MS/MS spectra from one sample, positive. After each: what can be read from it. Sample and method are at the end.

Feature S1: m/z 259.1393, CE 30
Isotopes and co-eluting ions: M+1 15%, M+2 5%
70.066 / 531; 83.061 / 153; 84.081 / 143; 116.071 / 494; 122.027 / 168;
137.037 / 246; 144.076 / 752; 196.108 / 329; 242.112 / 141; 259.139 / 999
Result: Ion formula probably C10H19N4O4+. Confidence 0.65. Retention time: 10.3 min.
Peak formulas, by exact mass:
259.139 precursor
196.108 C9H14N3O2+ (CH5NO2 lost)
144.076 C5H10N3O2+ (C5H9NO2 lost)
116.071 C5H10NO2+ (C5H9N3O2 lost)
84.081 C5H10N+ (C5H9N3O4 lost)
83.061 C4H7N2+ (C6H12N2O4 lost)
70.066 C4H8N+ (C6H11N3O4 lost)
Chance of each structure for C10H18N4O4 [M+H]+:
0.10 NC(CCCN=C1NC(=O)C(CCO)N1)C(=O)O
0.09 CC1(CO)NC(=NCCCC(N)C(=O)O)NC1=O
0.81 other

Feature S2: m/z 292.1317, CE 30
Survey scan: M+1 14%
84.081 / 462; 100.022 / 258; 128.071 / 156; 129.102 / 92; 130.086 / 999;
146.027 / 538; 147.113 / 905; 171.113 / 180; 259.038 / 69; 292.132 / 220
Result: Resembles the [M+H]+ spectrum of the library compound (NC(CCCCNC(=O)CCC(N)C(=O)O)C(=O)O, m/z 276.1554); the precursor differs by +S -O. Formula C11H21N3O4S, [M+H]+. The link is tentative. Retention time: 10.3 min.
Peak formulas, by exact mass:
292.132 precursor
147.113 C6H15N2O2+ (C5H7NO2S lost)
146.027 C5H8NO2S+ (C6H14N2O2 lost)
130.086 C6H12NO2+ (C5H10N2O2S lost)
129.102 C6H13N2O+ (C5H9NO3S lost)
100.022 C4H6NS+ (C7H16N2O4 lost)
84.081 C5H10N+

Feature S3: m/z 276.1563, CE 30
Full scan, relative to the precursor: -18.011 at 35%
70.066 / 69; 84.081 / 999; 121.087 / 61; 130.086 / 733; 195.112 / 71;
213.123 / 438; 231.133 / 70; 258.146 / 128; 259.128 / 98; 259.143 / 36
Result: [M+H]+ of C11H21N3O5; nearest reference NC(CCCCNC(=O)CCC(N)C(=O)O)C(=O)O, or a close isomer. Belongs to Organic acids and derivatives > Carboxylic acids and derivatives. Retention time: 10.3 min.
Peak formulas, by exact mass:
259.128 C11H19N2O5+ (NH3 lost)
258.146 C11H20N3O4+ (H2O lost)
231.133 C10H19N2O4+ (CH3NO lost)
213.123 C10H17N2O3+ (CH5NO2 lost)
195.112 C10H15N2O2+ (CH7NO3 lost)
130.086 C6H12NO2+ (C5H10N2O3 lost)
84.081 C5H10N+ (C6H12N2O5 lost)
70.066 C4H8N+

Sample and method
Source: Mus musculus gut microbiota
Instrument: Thermo Q Exactive Orbitrap
Dose: 4 g/L
Time: 24 h
Material: culture medium of fecal microbiota
Method: HILIC positive mode
Treatment: 13C-inulin
Run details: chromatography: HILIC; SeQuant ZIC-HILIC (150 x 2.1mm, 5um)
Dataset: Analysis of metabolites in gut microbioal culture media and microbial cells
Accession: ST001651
